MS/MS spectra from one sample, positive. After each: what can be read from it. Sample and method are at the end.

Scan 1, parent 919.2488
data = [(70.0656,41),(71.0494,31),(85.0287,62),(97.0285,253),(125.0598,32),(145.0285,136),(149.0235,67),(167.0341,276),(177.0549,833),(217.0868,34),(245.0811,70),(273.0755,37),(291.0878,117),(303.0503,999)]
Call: Ion formula C42H47O23+; adduct and structure open. Class: Flavonoids. (p = 1.00). It comes off at 422 s.
Assigned peaks: 85.0287 = C4H5O2+ | 97.0285 = C5H5O2+ | 145.0285 = C9H5O2+ | 149.0235 = C8H5O3+ | 167.0341 = C8H7O4+ | 177.0549 = C10H9O3+ | 245.0811 = C14H13O4+ | 291.0878 = C15H15O6+ | 303.0503 = C15H11O7+

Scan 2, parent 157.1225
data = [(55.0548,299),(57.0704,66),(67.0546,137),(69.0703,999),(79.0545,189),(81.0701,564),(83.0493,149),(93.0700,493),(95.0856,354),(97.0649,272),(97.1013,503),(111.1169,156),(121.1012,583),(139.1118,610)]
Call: Ion formula C9H17O2+; adduct and structure open. Class: Lactones. (p = 1.00). It comes off at 424 s.
Assigned peaks: 55.0548 = C4H7+ | 57.0704 = C4H9+ | 67.0546 = C5H7+ loss of C4H10O2 | 69.0703 = C5H9+ loss of C4H8O2 | 79.0545 = C6H7+ loss of C3H10O2 | 81.0701 = C6H9+ loss of C3H8O2 | 83.0493 = C5H7O+ loss of C4H10O | 93.0700 = C7H9+ loss of C2H8O2 | 95.0856 = C7H11+ loss of C2H6O2 | 97.0649 = C6H9O+ loss of C3H8O | 97.1013 = C7H13+ loss of C2H4O2 | 111.1169 = C8H15+ loss of CH2O2 | 121.1012 = C9H13+ loss of 2 H2O | 139.1118 = C9H15O+ loss of H2O

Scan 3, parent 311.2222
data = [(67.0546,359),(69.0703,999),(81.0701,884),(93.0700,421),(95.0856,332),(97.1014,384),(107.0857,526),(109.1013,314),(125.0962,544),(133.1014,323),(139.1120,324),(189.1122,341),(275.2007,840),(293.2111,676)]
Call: Ion formula C18H31O4+; adduct and structure open. (p = 1.00). It comes off at 426 s.
Assigned peaks: 67.0546 = C5H7+ | 69.0703 = C5H9+ | 81.0701 = C6H9+ | 93.0700 = C7H9+ | 95.0856 = C7H11+ | 97.1014 = C7H13+ | 107.0857 = C8H11+ | 109.1013 = C8H13+ | 125.0962 = C8H13O+ | 133.1014 = C10H13+ | 139.1120 = C9H15O+ | 189.1122 = C9H17O4+ | 275.2007 = C18H27O2+ loss of 2 H2O | 293.2111 = C18H29O3+ loss of H2O

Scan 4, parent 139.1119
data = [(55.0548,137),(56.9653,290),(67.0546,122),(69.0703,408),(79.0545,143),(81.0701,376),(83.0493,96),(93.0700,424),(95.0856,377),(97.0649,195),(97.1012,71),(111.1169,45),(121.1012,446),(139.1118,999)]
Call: Ion formula C9H15O+; adduct and structure open. (p = 1.00). It comes off at 427 s.
Assigned peaks: 55.0548 = C4H7+ loss of C5H8O | 67.0546 = C5H7+ loss of C4H8O | 69.0703 = C5H9+ loss of C4H6O | 79.0545 = C6H7+ loss of C3H8O | 81.0701 = C6H9+ loss of C3H6O | 83.0493 = C5H7O+ loss of C4H8 | 93.0700 = C7H9+ loss of C2H6O | 95.0856 = C7H11+ loss of C2H4O | 97.0649 = C6H9O+ loss of C3H6 | 97.1012 = C7H13+ loss of C2H2O | 111.1169 = C8H15+ loss of CO | 121.1012 = C9H13+ loss of H2O | 139.1118 = C9H15O+ (precursor)

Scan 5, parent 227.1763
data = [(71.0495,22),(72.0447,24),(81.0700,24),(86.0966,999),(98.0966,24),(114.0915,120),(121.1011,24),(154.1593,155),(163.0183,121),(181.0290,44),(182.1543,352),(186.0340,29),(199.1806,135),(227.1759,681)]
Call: Ion formula C12H23N2O2+; adduct and structure open. Class: Carboxylic acids and derivatives. (p = 1.00). It comes off at 428 s.
Assigned peaks: 86.0966 = C5H12N+ | 114.0915 = C6H12NO+ | 154.1593 = C10H20N+ loss of C2H3NO2 | 182.1543 = C11H20NO+ loss of CH3NO | 199.1806 = C11H23N2O+ loss of CO | 227.1759 = C12H23N2O2+ (precursor)

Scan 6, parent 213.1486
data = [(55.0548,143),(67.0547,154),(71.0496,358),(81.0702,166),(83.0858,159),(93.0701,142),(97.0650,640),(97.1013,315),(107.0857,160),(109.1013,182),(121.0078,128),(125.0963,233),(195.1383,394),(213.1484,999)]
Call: Ion formula C12H21O3+; adduct and structure open. May be an in-source fragment. (p = 1.00). It comes off at 430 s.
Assigned peaks: 55.0548 = C4H7+ | 67.0547 = C5H7+ | 71.0496 = C4H7O+ | 81.0702 = C6H9+ | 83.0858 = C6H11+ | 93.0701 = C7H9+ | 97.0650 = C6H9O+ | 97.1013 = C7H13+ | 107.0857 = C8H11+ | 109.1013 = C8H13+ | 125.0963 = C8H13O+ loss of C4H8O2 | 195.1383 = C12H19O2+ loss of H2O | 213.1484 = C12H21O3+ (precursor)

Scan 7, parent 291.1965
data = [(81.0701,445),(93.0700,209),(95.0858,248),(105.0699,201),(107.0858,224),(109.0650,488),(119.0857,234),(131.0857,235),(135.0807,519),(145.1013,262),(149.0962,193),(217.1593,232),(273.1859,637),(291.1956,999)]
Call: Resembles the [M+H-2H2O]+ spectrum of FA 18:2;O3 (m/z 293.2111); the precursor differs by -H2. Ion formula C18H27O3+. Treat the relationship as a lead only. It comes off at 430 s.
Assigned peaks: 81.0701 = C6H9+ | 93.0700 = C7H9+ | 95.0858 = C7H11+ | 105.0699 = C8H9+ | 107.0858 = C8H11+ | 109.0650 = C7H9O+ | 119.0857 = C9H11+ | 131.0857 = C10H11+ | 135.0807 = C9H11O+ | 145.1013 = C11H13+ | 149.0962 = C10H13O+ | 273.1859 = C18H25O2+ loss of H2O | 291.1956 = C18H27O3+ (precursor)

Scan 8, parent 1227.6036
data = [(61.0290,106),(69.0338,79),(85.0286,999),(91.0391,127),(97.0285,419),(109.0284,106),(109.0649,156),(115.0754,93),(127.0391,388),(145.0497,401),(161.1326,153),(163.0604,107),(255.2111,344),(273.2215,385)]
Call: Ion formula C57H95O28+; adduct and structure open. Class: Steroids and steroid derivatives. (p = 0.97). It comes off at 431 s.
Assigned peaks: 61.0290 = C2H5O2+ | 69.0338 = C4H5O+ | 85.0286 = C4H5O2+ | 91.0391 = C3H7O3+ | 97.0285 = C5H5O2+ | 109.0284 = C6H5O2+ | 109.0649 = C7H9O+ | 115.0754 = C6H11O2+ | 127.0391 = C6H7O3+ | 145.0497 = C6H9O4+ | 161.1326 = C12H17+ | 163.0604 = C6H11O5+ | 255.2111 = C19H27+ | 273.2215 = C19H29O+

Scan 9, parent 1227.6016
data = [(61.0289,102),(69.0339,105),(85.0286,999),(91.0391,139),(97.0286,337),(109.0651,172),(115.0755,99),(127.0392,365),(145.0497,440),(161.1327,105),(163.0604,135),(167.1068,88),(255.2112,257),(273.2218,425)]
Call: Ion formula C57H95O28+; adduct and structure open. Class: Steroids and steroid derivatives. (p = 0.97). It comes off at 431 s.
Assigned peaks: 61.0289 = C2H5O2+ | 69.0339 = C4H5O+ | 85.0286 = C4H5O2+ | 91.0391 = C3H7O3+ | 97.0286 = C5H5O2+ | 109.0651 = C7H9O+ | 115.0755 = C6H11O2+ | 127.0392 = C6H7O3+ | 145.0497 = C6H9O4+ | 161.1327 = C12H17+ | 163.0604 = C6H11O5+ | 167.1068 = C10H15O2+ | 255.2112 = C19H27+ | 273.2218 = C19H29O+

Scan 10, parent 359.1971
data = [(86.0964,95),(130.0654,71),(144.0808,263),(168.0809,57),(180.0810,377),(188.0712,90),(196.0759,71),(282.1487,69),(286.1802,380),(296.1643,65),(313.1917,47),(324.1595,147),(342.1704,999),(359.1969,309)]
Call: C20H27N2O4+; most likely C20H26N2O4 as [M+H]+. No structure assigned. (p = 0.85). It comes off at 432 s.
Assigned peaks: 86.0964 = C5H12N+ | 130.0654 = C9H8N+ | 144.0808 = C10H10N+ | 168.0809 = C12H10N+ | 180.0810 = C13H10N+ | 188.0712 = C11H10NO2+ | 196.0759 = C13H10NO+ | 282.1487 = C18H20NO2+ loss of C2H7NO2 | 286.1802 = C18H24NO2+ loss of C2H3NO2 | 296.1643 = C19H22NO2+ loss of CH5NO2 | 313.1917 = C19H25N2O2+ loss of CH2O2 | 324.1595 = C20H22NO3+ loss of H2O + NH3 | 342.1704 = C20H24NO4+ loss of NH3 | 359.1969 = C20H27N2O4+ (precursor)
Possible structures for C20H26N2O4 [M+H]+ (probability): O=C(O)CCCCCCCC1NC(C(=O)O)Cc2c1[nH]c1ccccc21 (in silico): 17% | other: 83%

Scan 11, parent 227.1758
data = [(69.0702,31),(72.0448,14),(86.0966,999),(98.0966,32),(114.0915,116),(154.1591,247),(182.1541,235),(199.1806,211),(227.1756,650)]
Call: Ion formula C12H23N2O2+; adduct and structure open. Class: Carboxylic acids and derivatives. (p = 1.00). It comes off at 433 s.
Assigned peaks: 86.0966 = C5H12N+ | 114.0915 = C6H12NO+ | 154.1591 = C10H20N+ loss of C2H3NO2 | 182.1541 = C11H20NO+ loss of CH3NO | 199.1806 = C11H23N2O+ loss of CO | 227.1756 = C12H23N2O2+ (precursor)

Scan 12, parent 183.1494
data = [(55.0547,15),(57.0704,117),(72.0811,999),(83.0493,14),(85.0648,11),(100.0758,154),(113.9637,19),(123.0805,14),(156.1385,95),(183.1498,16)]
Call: Ion formula C10H19N2O+; adduct and structure open. (p = 1.00). It comes off at 435 s.
Assigned peaks: 57.0704 = C4H9+ | 72.0811 = C4H10N+ | 100.0758 = C5H10NO+ loss of C5H9N | 156.1385 = C9H18NO+ loss of HCN | 183.1498 = C10H19N2O+ (precursor)

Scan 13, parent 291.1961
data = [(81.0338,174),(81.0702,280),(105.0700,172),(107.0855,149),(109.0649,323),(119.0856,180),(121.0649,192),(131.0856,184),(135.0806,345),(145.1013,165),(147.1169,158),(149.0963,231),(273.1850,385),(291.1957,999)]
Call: Ion formula C18H27O3+; adduct and structure open. (p = 1.00). It comes off at 436 s.
Assigned peaks: 81.0338 = C5H5O+ | 81.0702 = C6H9+ | 105.0700 = C8H9+ | 107.0855 = C8H11+ | 109.0649 = C7H9O+ | 119.0856 = C9H11+ | 121.0649 = C8H9O+ | 131.0856 = C10H11+ | 135.0806 = C9H11O+ | 145.1013 = C11H13+ | 147.1169 = C11H15+ | 149.0963 = C10H13O+ | 273.1850 = C18H25O2+ loss of H2O | 291.1957 = C18H27O3+ (precursor)

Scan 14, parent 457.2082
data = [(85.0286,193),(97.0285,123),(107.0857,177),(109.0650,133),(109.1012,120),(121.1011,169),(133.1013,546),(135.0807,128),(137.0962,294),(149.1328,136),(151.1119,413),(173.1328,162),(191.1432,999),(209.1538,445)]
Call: Ion formula C22H33O10+; adduct and structure open. Class: Fatty Acyls. (p = 1.00). It comes off at 436 s.
Assigned peaks: 85.0286 = C4H5O2+ | 97.0285 = C5H5O2+ | 107.0857 = C8H11+ | 109.0650 = C7H9O+ | 109.1012 = C8H13+ | 121.1011 = C9H13+ | 133.1013 = C10H13+ | 135.0807 = C9H11O+ | 137.0962 = C9H13O+ | 149.1328 = C11H17+ | 151.1119 = C10H15O+ | 173.1328 = C13H17+ | 191.1432 = C13H19O+ | 209.1538 = C13H21O2+

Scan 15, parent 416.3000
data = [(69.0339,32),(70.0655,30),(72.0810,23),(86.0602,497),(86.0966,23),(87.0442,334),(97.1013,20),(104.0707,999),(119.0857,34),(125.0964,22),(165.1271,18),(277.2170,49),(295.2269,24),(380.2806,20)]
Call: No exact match. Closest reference: 3-hydroxyhexadecanoyl GABA, CCCCCCCCCCCCCC(O)CC(=O)NCCCC(=O)O ([M+H]+ 358.2952), shifted by +58.0055 (+C2H2O2). Ion C22H42NO6+, neutral C22H41NO6. The scaffold is a hypothesis. It comes off at 436 s.
Assigned peaks: 69.0339 = C4H5O+ | 86.0602 = C4H8NO+ | 87.0442 = C4H7O2+ | 97.1013 = C7H13+ | 104.0707 = C4H10NO2+ | 295.2269 = C18H31O3+ | 380.2806 = C22H38NO4+ loss of 2 H2O

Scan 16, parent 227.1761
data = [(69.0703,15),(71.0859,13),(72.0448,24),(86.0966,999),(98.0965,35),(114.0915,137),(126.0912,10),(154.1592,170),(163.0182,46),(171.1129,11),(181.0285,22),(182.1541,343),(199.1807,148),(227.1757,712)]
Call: Ion formula C12H23N2O2+; adduct and structure open. Class: Carboxylic acids and derivatives. (p = 1.00). It comes off at 439 s.
Assigned peaks: 86.0966 = C5H12N+ | 114.0915 = C6H12NO+ | 154.1592 = C10H20N+ loss of C2H3NO2 | 182.1541 = C11H20NO+ loss of CH3NO | 199.1807 = C11H23N2O+ loss of CO | 227.1757 = C12H23N2O2+ (precursor)

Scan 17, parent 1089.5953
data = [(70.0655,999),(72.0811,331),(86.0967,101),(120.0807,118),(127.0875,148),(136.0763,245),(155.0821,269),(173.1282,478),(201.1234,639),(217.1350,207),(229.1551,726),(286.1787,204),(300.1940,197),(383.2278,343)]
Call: C55H81N10O13+; most likely C55H80N10O13 as [M+H]+. No structure assigned. (p = 0.95). It comes off at 440 s.
Assigned peaks: 70.0655 = C4H8N+ | 72.0811 = C4H10N+ | 86.0967 = C5H12N+ | 120.0807 = C8H10N+ | 127.0875 = C6H11N2O+ | 136.0763 = C8H10NO+ | 155.0821 = C7H11N2O2+ | 173.1282 = C8H17N2O2+ | 201.1234 = C9H17N2O3+ | 229.1551 = C11H21N2O3+ | 286.1787 = C14H20N7+ | 300.1940 = C15H22N7+
Possible structures for C55H80N10O13 [M+H]+ (probability): CCC(C)C(NC(=O)C1CCCN1C(=O)CNC(=O)C1CCCN1C(=O)C(Cc1ccccc1)NC(=O)C1CCCN1C(=O)C(Cc1ccc(O)cc1)NC(=O)C(NC(=O)C(CC(C)C)NC(=O)C(N)CO)C(C)C)C(=O)O: 49% | other: 51%

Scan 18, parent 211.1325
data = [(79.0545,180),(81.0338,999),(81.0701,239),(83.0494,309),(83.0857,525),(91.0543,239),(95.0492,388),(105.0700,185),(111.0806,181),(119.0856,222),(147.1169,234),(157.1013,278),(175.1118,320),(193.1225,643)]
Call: The ion is best explained as C12H19O3+. It comes off at 447 s.
Assigned peaks: 79.0545 = C6H7+ | 81.0338 = C5H5O+ | 81.0701 = C6H9+ | 83.0494 = C5H7O+ | 83.0857 = C6H11+ | 91.0543 = C7H7+ | 95.0492 = C6H7O+ | 105.0700 = C8H9+ | 111.0806 = C7H11O+ | 119.0856 = C9H11+ loss of C3H8O3 | 147.1169 = C11H15+ loss of CH2O2 + H2O | 157.1013 = C12H13+ loss of 3 H2O | 175.1118 = C12H15O+ loss of 2 H2O | 193.1225 = C12H17O2+ loss of H2O

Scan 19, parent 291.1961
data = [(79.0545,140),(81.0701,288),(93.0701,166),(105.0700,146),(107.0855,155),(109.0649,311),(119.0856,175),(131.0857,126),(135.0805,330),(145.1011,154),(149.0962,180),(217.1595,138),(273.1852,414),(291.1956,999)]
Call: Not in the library, but it fragments like 8-[3-oxo-2-[(E)-pent-2-enyl]cyclopenten-1-yl]octanoic acid (CCC=CCC1=C(CCCCCCCC(=O)O)CCC1=O) offset by -2.0157 = -H2. That gives C18H26O3 ([M+H]+). Probably two fewer hydrogens (one more ring or double bond); the site is not known. The scaffold is a hypothesis. It comes off at 447 s.
Assigned peaks: 79.0545 = C6H7+ | 81.0701 = C6H9+ | 93.0701 = C7H9+ | 105.0700 = C8H9+ | 107.0855 = C8H11+ | 109.0649 = C7H9O+ | 119.0856 = C9H11+ | 131.0857 = C10H11+ | 135.0805 = C9H11O+ | 145.1011 = C11H13+ | 149.0962 = C10H13O+ | 273.1852 = C18H25O2+ loss of H2O | 291.1956 = C18H27O3+ (precursor)

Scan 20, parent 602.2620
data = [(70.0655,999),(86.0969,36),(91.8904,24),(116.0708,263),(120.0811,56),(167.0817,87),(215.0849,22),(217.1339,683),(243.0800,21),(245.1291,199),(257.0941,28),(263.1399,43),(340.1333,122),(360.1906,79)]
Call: C29H40N5O7S+; most likely C29H39N5O7S as [M+H]+. No structure assigned. Class: Polypeptides. (p = 0.99). It comes off at 451 s.
Assigned peaks: 70.0655 = C4H8N+ | 116.0708 = C5H10NO2+ | 120.0811 = C8H10N+ | 167.0817 = C8H11N2O2+ | 217.1339 = C13H17N2O+ | 245.1291 = C14H17N2O2+ | 263.1399 = C14H19N2O3+ | 340.1333 = C15H22N3O4S+
Possible structures for C29H39N5O7S [M+H]+ (probability): CSCCC(NC(=O)C1CCC(=O)N1)C(=O)N1CCCC1C(=O)NC(Cc1ccccc1)C(=O)N1CCCC1C(=O)O (in silico): 21% | other: 79%

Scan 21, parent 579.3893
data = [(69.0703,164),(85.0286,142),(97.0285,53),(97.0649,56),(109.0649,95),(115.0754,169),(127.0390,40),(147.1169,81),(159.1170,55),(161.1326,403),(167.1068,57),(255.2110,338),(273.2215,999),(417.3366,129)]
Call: Formula C33H54O8, ion [M+H]+. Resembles Timosaponin a1 (C1C2OC3(CCC(C)CO3)C(C)C2C2(C)CCC3C(CCC4CC(OC5OC(CO)C(O)C(O)C5O)CCC43C)C12) but not peak for peak; possibly an isomer. Belongs to Lipids and lipid-like molecules > Steroids and steroid derivatives. It comes off at 451 s.
Assigned peaks: 69.0703 = C5H9+ | 85.0286 = C4H5O2+ | 97.0285 = C5H5O2+ | 115.0754 = C6H11O2+ | 127.0390 = C6H7O3+ | 147.1169 = C11H15+ | 159.1170 = C12H15+ | 161.1326 = C12H17+ | 255.2110 = C19H27+ | 273.2215 = C19H29O+

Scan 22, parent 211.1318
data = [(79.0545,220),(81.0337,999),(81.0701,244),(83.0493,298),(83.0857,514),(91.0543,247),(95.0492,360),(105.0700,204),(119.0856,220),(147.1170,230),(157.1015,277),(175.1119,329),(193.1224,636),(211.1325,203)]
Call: Ion formula C12H19O3+; adduct and structure open. (p = 1.00). It comes off at 452 s.
Assigned peaks: 79.0545 = C6H7+ | 81.0337 = C5H5O+ | 81.0701 = C6H9+ | 83.0493 = C5H7O+ | 83.0857 = C6H11+ | 91.0543 = C7H7+ | 95.0492 = C6H7O+ | 105.0700 = C8H9+ | 119.0856 = C9H11+ loss of C3H8O3 | 147.1170 = C11H15+ loss of CH2O2 + H2O | 157.1015 = C12H13+ loss of 3 H2O | 175.1119 = C12H15O+ loss of 2 H2O | 193.1224 = C12H17O2+ loss of H2O | 211.1325 = C12H19O3+ (precursor)
Possible structures for C12H18O3 [M+H]+ (probability): 2-furan-octanoic acid, O=C(O)CCCCCCCc1ccco1: 29% | other: 71%

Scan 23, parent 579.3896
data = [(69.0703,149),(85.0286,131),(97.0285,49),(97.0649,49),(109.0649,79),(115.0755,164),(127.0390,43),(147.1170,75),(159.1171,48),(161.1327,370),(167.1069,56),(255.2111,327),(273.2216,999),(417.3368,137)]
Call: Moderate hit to Timosaponin a1, C1(O)C(CO)OC(OC2CCC3(C)C(CCC4C3CCC3(C)C4CC4OC5(CCC(C)CO5)C(C)C43)C2)C(O)C1O; C33H54O8 as [M+H]+. The formula is firmer than the structure. Belongs to Lipids and lipid-like molecules / Steroids and steroid derivatives. It comes off at 457 s.
Assigned peaks: 69.0703 = C5H9+ | 85.0286 = C4H5O2+ | 97.0285 = C5H5O2+ | 115.0755 = C6H11O2+ | 127.0390 = C6H7O3+ | 147.1170 = C11H15+ | 159.1171 = C12H15+ | 161.1327 = C12H17+ | 255.2111 = C19H27+ | 273.2216 = C19H29O+

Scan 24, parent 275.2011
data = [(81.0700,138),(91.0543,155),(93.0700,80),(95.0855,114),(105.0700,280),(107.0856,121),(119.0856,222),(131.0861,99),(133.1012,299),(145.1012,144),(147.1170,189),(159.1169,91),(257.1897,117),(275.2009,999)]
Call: Ion formula C18H27O2+; adduct and structure open. Class: Fatty Acyls. (p = 1.00). It comes off at 459 s.
Assigned peaks: 81.0700 = C6H9+ | 91.0543 = C7H7+ | 93.0700 = C7H9+ | 95.0855 = C7H11+ | 105.0700 = C8H9+ | 107.0856 = C8H11+ | 119.0856 = C9H11+ | 131.0861 = C10H11+ | 133.1012 = C10H13+ | 145.1012 = C11H13+ | 147.1170 = C11H15+ | 159.1169 = C12H15+ | 257.1897 = C18H25O+ loss of H2O | 275.2009 = C18H27O2+ (precursor)

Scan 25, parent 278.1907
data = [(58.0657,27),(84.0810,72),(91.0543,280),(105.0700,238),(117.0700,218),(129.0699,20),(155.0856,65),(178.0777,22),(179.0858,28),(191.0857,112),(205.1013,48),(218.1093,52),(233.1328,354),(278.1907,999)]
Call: Amitriptyline, C20H23N, [M+H]+, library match (level 2). SMILES c1cccc2c1C(=CCCN(C)C)c1ccccc1CC2. (Benzenoids > Dibenzocycloheptenes). It comes off at 461 s.
Assigned peaks: 58.0657 = C3H8N+ dimethyliminium | 84.0810 = C5H10N+ | 91.0543 = C7H7+ benzyl/tropylium | 105.0700 = C8H9+ | 117.0700 = C9H9+ | 129.0699 = C10H9+ | 155.0856 = C12H11+ | 179.0858 = C14H11+ loss of C6H13N | 191.0857 = C15H11+ loss of C5H13N | 205.1013 = C16H13+ from *C=C1c2ccccc2CCc2ccccc21 | 218.1093 = C17H14+• | 233.1328 = C18H17+ loss of C2H7N | 278.1907 = C20H24N+ (precursor)

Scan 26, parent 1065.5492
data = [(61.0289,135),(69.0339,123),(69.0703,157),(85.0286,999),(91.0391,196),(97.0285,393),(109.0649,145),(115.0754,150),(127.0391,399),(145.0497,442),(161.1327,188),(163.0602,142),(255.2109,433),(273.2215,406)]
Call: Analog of Shatavarin I (CC(CCC1(O)OC2CC3C4CCC5CC(OC6OC(CO)C(OC7OC(C)C(O)C(O)C7O)C(O)C6OC6OC(CO)C(O)C(O)C6O)CCC5(C)C4CCC3(C)C2C1C)COC1OC(CO)C(O)C(O)C1O); mass difference -2.0157, -H2. Ion C51H85O23+, neutral C51H84O23. The link is tentative. It comes off at 462 s.
Assigned peaks: 85.0286 = C4H5O2+ | 91.0391 = C3H7O3+ | 97.0285 = C5H5O2+ | 109.0649 = C7H9O+ | 115.0754 = C6H11O2+ | 127.0391 = C6H7O3+ | 145.0497 = C6H9O4+ | 161.1327 = C12H17+ | 163.0602 = C6H11O5+ | 255.2109 = C19H27+ | 273.2215 = C19H29O+

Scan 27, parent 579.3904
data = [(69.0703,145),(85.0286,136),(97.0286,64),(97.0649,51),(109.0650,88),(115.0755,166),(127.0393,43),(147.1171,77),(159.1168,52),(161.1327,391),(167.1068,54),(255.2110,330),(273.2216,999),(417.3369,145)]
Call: Tentative: Timosaponin a1 (C33H54O8, [M+H]+), CC1CCC2(OC1)OC1CC3C4CCC5CC(OC6OC(CO)C(O)C(O)C6O)CCC5(C)C4CCC3(C)C1C2C, or a close isomer. Class: Lipids and lipid-like molecules > Steroids and steroid derivatives. It comes off at 462 s.
Assigned peaks: 69.0703 = C5H9+ | 85.0286 = C4H5O2+ | 97.0286 = C5H5O2+ | 115.0755 = C6H11O2+ | 127.0393 = C6H7O3+ | 147.1171 = C11H15+ | 159.1168 = C12H15+ | 161.1327 = C12H17+ | 255.2110 = C19H27+ | 273.2216 = C19H29O+

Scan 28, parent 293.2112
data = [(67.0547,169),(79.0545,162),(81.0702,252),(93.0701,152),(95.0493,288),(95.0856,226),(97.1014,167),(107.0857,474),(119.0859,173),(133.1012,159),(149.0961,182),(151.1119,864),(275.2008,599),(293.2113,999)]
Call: Ion formula C18H29O3+; adduct and structure open. Class: Fatty Acyls. (p = 1.00). It comes off at 463 s.
Assigned peaks: 67.0547 = C5H7+ | 79.0545 = C6H7+ | 81.0702 = C6H9+ | 93.0701 = C7H9+ | 95.0493 = C6H7O+ | 95.0856 = C7H11+ | 97.1014 = C7H13+ | 107.0857 = C8H11+ | 119.0859 = C9H11+ | 133.1012 = C10H13+ | 149.0961 = C10H13O+ | 151.1119 = C10H15O+ | 275.2008 = C18H27O2+ loss of H2O | 293.2113 = C18H29O3+ (precursor)

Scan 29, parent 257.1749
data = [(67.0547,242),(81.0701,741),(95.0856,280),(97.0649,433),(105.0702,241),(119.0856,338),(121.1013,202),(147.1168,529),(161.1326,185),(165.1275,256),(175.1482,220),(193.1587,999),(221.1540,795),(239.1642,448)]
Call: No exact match. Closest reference: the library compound, CCC(O)C(C)C1CCC(C(C)C(=O)O)O1 ([M+H]+ 231.1591), shifted by +26.0157 (+C2H2). That gives C14H24O4 ([M+H]+). The formula is firmer than the structure. It comes off at 463 s.
Assigned peaks: 67.0547 = C5H7+ | 81.0701 = C6H9+ | 95.0856 = C7H11+ | 97.0649 = C6H9O+ | 105.0702 = C8H9+ | 119.0856 = C9H11+ | 121.1013 = C9H13+ | 147.1168 = C11H15+ | 161.1326 = C12H17+ loss of C2H8O4 | 165.1275 = C11H17O+ loss of C3H8O3 | 175.1482 = C13H19+ loss of CH6O4 | 193.1587 = C13H21O+ loss of CH2O2 + H2O | 221.1540 = C14H21O2+ loss of 2 H2O | 239.1642 = C14H23O3+ loss of H2O

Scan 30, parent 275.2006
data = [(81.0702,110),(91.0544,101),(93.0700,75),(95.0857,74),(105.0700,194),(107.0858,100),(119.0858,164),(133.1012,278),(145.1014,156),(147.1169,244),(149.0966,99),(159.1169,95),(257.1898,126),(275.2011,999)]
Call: Ion formula C18H27O2+; adduct and structure open. Class: Fatty Acyls. (p = 1.00). It comes off at 464 s.
Assigned peaks: 81.0702 = C6H9+ | 91.0544 = C7H7+ | 93.0700 = C7H9+ | 95.0857 = C7H11+ | 105.0700 = C8H9+ | 107.0858 = C8H11+ | 119.0858 = C9H11+ | 133.1012 = C10H13+ | 145.1014 = C11H13+ | 147.1169 = C11H15+ | 149.0966 = C10H13O+ | 159.1169 = C12H15+ | 257.1898 = C18H25O+ loss of H2O | 275.2011 = C18H27O2+ (precursor)

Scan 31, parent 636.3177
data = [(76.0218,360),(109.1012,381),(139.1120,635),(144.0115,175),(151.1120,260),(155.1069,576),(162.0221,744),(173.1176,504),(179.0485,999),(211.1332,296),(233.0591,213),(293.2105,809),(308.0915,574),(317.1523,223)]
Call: C28H50N3O11S+; most likely C28H49N3O11S as [M+H]+. No structure assigned. Class: Carboxylic acids and derivatives. (p = 0.90). It comes off at 465 s.
Assigned peaks: 76.0218 = C2H6NS+ | 109.1012 = C8H13+ | 139.1120 = C9H15O+ | 144.0115 = C5H6NO2S+ | 151.1120 = C10H15O+ | 155.1069 = C9H15O2+ | 162.0221 = C5H8NO3S+ | 173.1176 = C9H17O3+ | 211.1332 = C12H19O3+ | 293.2105 = C18H29O3+ | 317.1523 = C14H25N2O4S+
Possible structures for C28H49N3O11S [M+H]+ (probability): CCCCCC(O)C(CC(=O)C(O)CCCCCCCC(=O)O)SCC(NC(=O)CCC(N)C(=O)O)C(=O)NCC(=O)O (in silico): 11% | CCCCCC(O)C(O)C(CC(=O)CCCCCCCC(=O)O)SCC(NC(=O)CCC(N)C(=O)O)C(=O)NCC(=O)O (in silico): 3% | other: 86%

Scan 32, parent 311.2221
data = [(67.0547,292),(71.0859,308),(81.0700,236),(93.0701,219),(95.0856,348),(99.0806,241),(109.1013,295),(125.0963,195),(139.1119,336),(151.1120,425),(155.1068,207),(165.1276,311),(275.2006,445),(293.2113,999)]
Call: Ion formula C18H31O4+; adduct and structure open. (p = 1.00). It comes off at 465 s.
Assigned peaks: 67.0547 = C5H7+ | 71.0859 = C5H11+ | 81.0700 = C6H9+ | 93.0701 = C7H9+ | 95.0856 = C7H11+ | 99.0806 = C6H11O+ | 109.1013 = C8H13+ | 125.0963 = C8H13O+ | 139.1119 = C9H15O+ | 151.1120 = C10H15O+ | 155.1068 = C9H15O2+ | 165.1276 = C11H17O+ | 275.2006 = C18H27O2+ loss of 2 H2O | 293.2113 = C18H29O3+ loss of H2O

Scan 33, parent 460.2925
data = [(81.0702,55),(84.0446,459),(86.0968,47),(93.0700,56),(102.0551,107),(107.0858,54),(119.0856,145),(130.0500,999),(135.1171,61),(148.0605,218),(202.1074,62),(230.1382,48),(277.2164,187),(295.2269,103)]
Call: C23H42NO8+; most likely C23H41NO8 as [M+H]+. No structure assigned. Class: Carboxylic acids and derivatives. (p = 0.93). It comes off at 467 s.
Assigned peaks: 81.0702 = C6H9+ | 84.0446 = C4H6NO+ | 86.0968 = C5H12N+ | 93.0700 = C7H9+ | 102.0551 = C4H8NO2+ | 107.0858 = C8H11+ | 119.0856 = C9H11+ | 130.0500 = C5H8NO3+ | 135.1171 = C10H15+ | 148.0605 = C5H10NO4+ | 202.1074 = C9H16NO4+ | 230.1382 = C11H20NO4+ | 277.2164 = C18H29O2+ | 295.2269 = C18H31O3+

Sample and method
Species: Bacteroides thetaiotaomicron
Acquired on: Q Exactive
Preparation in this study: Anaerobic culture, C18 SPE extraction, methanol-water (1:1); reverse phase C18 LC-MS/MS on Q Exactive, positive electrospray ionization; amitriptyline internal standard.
Sample metadata: method: C18 reverse phase, positive mode, Q Exactive; medium: PSB; treatment: Tomato extract; extract: C18 SPE, methanol-water (1:1); strain: VPI-5482; time: 72 h
Title: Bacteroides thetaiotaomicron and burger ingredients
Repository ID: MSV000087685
